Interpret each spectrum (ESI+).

Spectrum(title="F1", z="1+", parent_mz=238.1076, peaks=[(91.0541, 23, "C7H7+"), (105.0699, 15), (117.0701, 18), (119.0492, 74, "C8H7O+"), (133.0650, 13), (149.0598, 54, "C9H9O2+ loss of C3H7NO2"), (161.0601, 47, "C10H9O2+ loss of C2H7NO2"), (179.0341, 574, "C9H7O4+ loss of C3H9N"), (179.0695, 69, "C10H11O3+ loss of C2H5NO"), (194.1176, 12), (206.1175, 14), (238.1078, 999, "C12H16NO4+ (precursor)")])
Annotation: Ion formula C12H16NO4+; adduct and structure open. Estimated probability 0.99. Retention time: 0.7 min.

Spectrum(title="F2", z="1+", parent_mz=166.1228, peaks=[(107.0492, 814, "C7H7O+ loss of C3H9N"), (108.0808, 17), (142.9671, 24), (148.1122, 224, "C10H14N+ loss of H2O"), (166.1228, 999, "C10H16NO+ (precursor)")])
Annotation: Ion formula C10H16NO+; adduct and structure open. Estimated probability 1.00. Retention time: 1.1 min.

Spectrum(title="F3", z="1+", parent_mz=224.1648, peaks=[(79.0545, 36, "C6H7+"), (91.0543, 17, "C7H7+"), (93.0701, 47, "C7H9+"), (105.0698, 11), (107.0493, 162, "C7H7O+"), (113.9638, 9), (115.0542, 9), (117.0700, 426, "C9H9+"), (119.0486, 12), (121.0650, 45, "C8H9O+"), (129.0699, 11), (137.9643, 17), (141.9584, 9), (147.0805, 13), (150.0374, 14), (155.9747, 52), (156.9831, 12), (165.0550, 89), (174.9934, 9), (177.9572, 29), (192.0476, 34), (200.9728, 35), (206.1173, 11), (224.1647, 999, "C13H22NO2+ (precursor)")])
Annotation: Ion formula C13H22NO2+; adduct and structure open. Estimated probability 0.98. Retention time: 1.5 min.

Spectrum(title="F4", z="1+", parent_mz=166.0865, peaks=[(103.0543, 38, "C8H7+ loss of CH5NO2"), (107.0493, 170, "C7H7O+ loss of C2H5NO"), (120.0809, 999, "C8H10N+ loss of CH2O2"), (131.0494, 30, "C9H7O+ loss of H2O + NH3"), (148.0394, 119), (166.0864, 52, "C9H12NO2+ (precursor)")])
Annotation: Neutral formula C9H11NO2 ([M+H]+); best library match Phenylalanine, SMILES NC(Cc1ccccc1)C(=O)O. Compound class: Organic acids and derivatives > Carboxylic acids and derivatives. Retention time: 1.5 min.

Spectrum(title="F5", z="1+", parent_mz=262.1438, peaks=[(91.0545, 22), (117.0699, 18), (131.0856, 144, "C10H11+"), (158.0728, 97, "C11H10O+•"), (159.0806, 810, "C11H11O+"), (175.0760, 36, "C11H11O2+ loss of C4H9NO"), (203.0704, 735, "C12H11O3+ loss of C3H9N"), (262.1441, 999, "C15H20NO3+ (precursor)")])
Annotation: Ion formula C15H20NO3+; adduct and structure open. Estimated probability 1.00. Retention time: 1.6 min.

Spectrum(title="F6", z="1+", parent_mz=262.1440, peaks=[(129.0700, 43, "C10H9+"), (131.0855, 31), (157.0649, 116, "C11H9O+"), (158.0729, 192, "C11H10O+•"), (159.0807, 311, "C11H11O+"), (175.0756, 183, "C11H11O2+ loss of C4H9NO"), (185.0599, 65, "C12H9O2+ loss of C3H11NO"), (203.0704, 999, "C12H11O3+ loss of C3H9N"), (218.1541, 35), (262.1442, 834, "C15H20NO3+ (precursor)")])
Annotation: Ion formula C15H20NO3+; adduct and structure open. Estimated probability 1.00. Retention time: 2.0 min.

Spectrum(title="F7", z="1+", parent_mz=224.1647, peaks=[(93.0701, 45, "C7H9+"), (121.0649, 999, "C8H9O+"), (137.9643, 21), (147.0805, 43, "C10H11O+ loss of C3H11NO"), (155.9750, 58), (165.0550, 69), (177.9566, 32), (200.9723, 42), (224.1646, 474, "C13H22NO2+ (precursor)")])
Annotation: Ion formula C13H22NO2+; adduct and structure open. Estimated probability 0.99. Retention time: 2.0 min.

Spectrum(title="F8", z="1+", parent_mz=278.1753, peaks=[(91.0545, 40, "C7H7+"), (173.0962, 999, "C12H13O+"), (219.0686, 33), (219.1018, 230, "C13H15O3+ loss of C3H9N"), (278.1753, 421, "C16H24NO3+ (precursor)")])
Annotation: Ion formula C16H24NO3+; adduct and structure open. Estimated probability 0.95. Retention time: 2.1 min.

Spectrum(title="F9", z="1+", parent_mz=342.1339, peaks=[(151.0390, 42, "C8H7O3+"), (165.0695, 10), (193.0656, 11), (216.7645, 8), (237.0552, 23, "C15H9O3+"), (239.0697, 24, "C15H11O3+"), (255.0654, 369, "C15H11O4+ loss of C4H9NO"), (262.1347, 42), (265.0495, 13), (283.0603, 150, "C16H11O5+ loss of C3H9N"), (342.1339, 999, "C19H20NO5+ (precursor)")])
Annotation: Best ion formula, uncertain: C19H20NO5+. Estimated probability 0.80. Retention time: 2.2 min.

Spectrum(title="F10", z="1+", parent_mz=234.1128, peaks=[(111.0441, 35), (115.0543, 23), (121.0651, 26), (155.0705, 57, "C8H11O3+ loss of C5H5N"), (173.0811, 66), (175.0392, 999, "C10H7O3+ loss of C3H9N"), (175.0754, 491, "C11H11O2+ loss of C2H5NO"), (217.1073, 175), (234.1127, 288, "C13H16NO3+ (precursor)")])
Annotation: Best ion formula, uncertain: C13H16NO3+. Estimated probability 0.81. Retention time: 2.3 min.

Spectrum(title="F11", z="1+", parent_mz=230.1026, peaks=[(107.0492, 45, "C7H7O+"), (130.1227, 142, "C7H16NO+ loss of C3O4"), (149.0599, 76, "C9H9O2+ loss of CH7NO3"), (153.0550, 40, "C8H9O3+ loss of C2H7NO2"), (167.0705, 446, "C9H11O3+ loss of CH5NO2"), (177.0547, 70, "C10H9O3+ loss of 2 H2O + NH3"), (195.0653, 88, "C10H11O4+ loss of H2O + NH3"), (213.0759, 999, "C10H13O5+ loss of NH3"), (230.1011, 105, "C10H16NO5+ (precursor)")])
Annotation: Ion formula C10H16NO5+; adduct and structure open. Estimated probability 1.00. Retention time: 2.3 min.

Spectrum(title="F12", z="1+", parent_mz=222.1492, peaks=[(91.0542, 25), (117.0699, 81, "C9H9+"), (119.0856, 63, "C9H11+"), (145.0649, 280, "C10H9O+ loss of C3H11NO"), (163.0755, 999, "C10H11O2+ loss of C3H9N"), (222.1491, 766, "C13H20NO2+ (precursor)")])
Annotation: Ion formula C13H20NO2+; adduct and structure open. Estimated probability 1.00. Retention time: 2.3 min.

Spectrum(title="F13", z="1+", parent_mz=278.1389, peaks=[(107.0491, 25), (115.0544, 151, "C9H7+"), (121.0650, 39), (159.0442, 146, "C10H7O2+"), (173.0963, 37), (175.0755, 37), (179.1067, 22), (187.0396, 36), (207.1014, 23), (219.0655, 999, "C12H11O4+ loss of C3H9N"), (219.1017, 51, "C13H15O3+ loss of C2H5NO"), (225.0772, 27), (278.1394, 719, "C15H20NO4+ (precursor)")])
Annotation: Ion formula C15H20NO4+; adduct and structure open. Estimated probability 0.99. Retention time: 2.4 min.

Spectrum(title="F14", z="1+", parent_mz=276.1597, peaks=[(91.0543, 48, "C7H7+"), (129.0700, 23), (135.0438, 26), (143.0858, 22), (145.1013, 30), (157.0648, 29), (158.0731, 60), (159.0438, 21), (161.0963, 104, "C11H13O+"), (171.0806, 43, "C12H11O+"), (173.0962, 242, "C12H13O+"), (175.0752, 40, "C11H11O2+"), (189.0912, 115, "C12H13O2+ loss of C4H9NO"), (199.0754, 84, "C13H11O2+ loss of C3H11NO"), (217.0860, 999, "C13H13O3+ loss of C3H9N"), (223.0975, 26), (232.1702, 99, "C15H22NO+ loss of CO2"), (276.1596, 814, "C16H22NO3+ (precursor)")])
Annotation: Ion formula C16H22NO3+; adduct and structure open. Estimated probability 0.99. Retention time: 2.4 min.

Spectrum(title="F15", z="1+", parent_mz=161.0598, peaks=[(105.0698, 67, "C8H9+ loss of C2O2"), (107.0493, 999, "C7H7O+ loss of C3H2O"), (114.9656, 45), (115.0546, 31), (128.9504, 34), (131.0493, 36), (133.0647, 209, "C9H9O+ loss of CO"), (138.0342, 344), (161.0601, 626, "C10H9O2+ (precursor)")])
Annotation: Likely formula C10H8O2 ([M+H]+, ion C10H9O2+). Estimated probability 0.92. Retention time: 2.5 min.

Spectrum(title="F16", z="1+", parent_mz=231.0865, peaks=[(79.0546, 21), (81.0337, 127, "C5H5O+"), (107.0493, 165, "C7H7O+"), (111.0441, 27), (121.0650, 52, "C8H9O+"), (123.0443, 45, "C7H7O2+"), (125.0598, 137, "C7H9O2+"), (127.0391, 516, "C6H7O3+"), (131.0491, 37), (135.0441, 223, "C8H7O2+ loss of C2H8O4"), (141.0547, 27), (149.0599, 120, "C9H9O2+ loss of CH6O4"), (153.0548, 999, "C8H9O3+ loss of C2H6O3"), (167.0704, 294, "C9H11O3+ loss of CH2O2 + H2O"), (169.0501, 37), (171.0653, 440, "C8H11O4+ loss of C2H4O2"), (177.0547, 35), (195.0653, 686, "C10H11O4+ loss of 2 H2O"), (213.0758, 96, "C10H13O5+ loss of H2O"), (231.0867, 52, "C10H15O6+ (precursor)")])
Annotation: Ion formula C10H15O6+; adduct and structure open. Estimated probability 1.00. Retention time: 2.5 min.

Spectrum(title="F17", z="1+", parent_mz=190.0500, peaks=[(128.0495, 33), (146.0602, 319, "C9H8NO+ loss of CO2"), (172.0395, 836, "C10H6NO2+ loss of H2O"), (172.0753, 76), (190.0500, 999, "C10H8NO3+ (precursor)")])
Annotation: Likely formula C10H7NO3 ([M+H]+, ion C10H8NO3+). Estimated probability 0.97. Retention time: 2.5 min.
Ranked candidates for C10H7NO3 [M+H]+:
- 0.32 O=C(O)c1c[nH]c(=O)c2ccccc12
- 0.06 O=C(O)c1ccc(O)c2ncccc12
- 0.05 O=C(O)c1cc2ccccc2[nH]c1=O
- 0.04 4-oxo-1H-quinoline-3-carboxylic acid, O=C(O)c1cnc2ccccc2c1O
- 0.53 none of these

Spectrum(title="F18", z="1+", parent_mz=328.1545, peaks=[(195.0806, 22), (241.0861, 999, "C15H13O3+ loss of C4H9NO"), (251.0706, 22), (269.0810, 827, "C16H13O4+ loss of C3H9N"), (328.1545, 955, "C19H22NO4+ (precursor)")])
Annotation: Ion formula C19H22NO4+; adduct and structure open. Estimated probability 1.00. Retention time: 2.5 min.

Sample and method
Instrument: Q Exactive
Study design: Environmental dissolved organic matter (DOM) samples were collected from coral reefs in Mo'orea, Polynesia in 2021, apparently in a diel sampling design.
Run type: blank
Data set: Moorea2021 Diel PearlJam Recharge
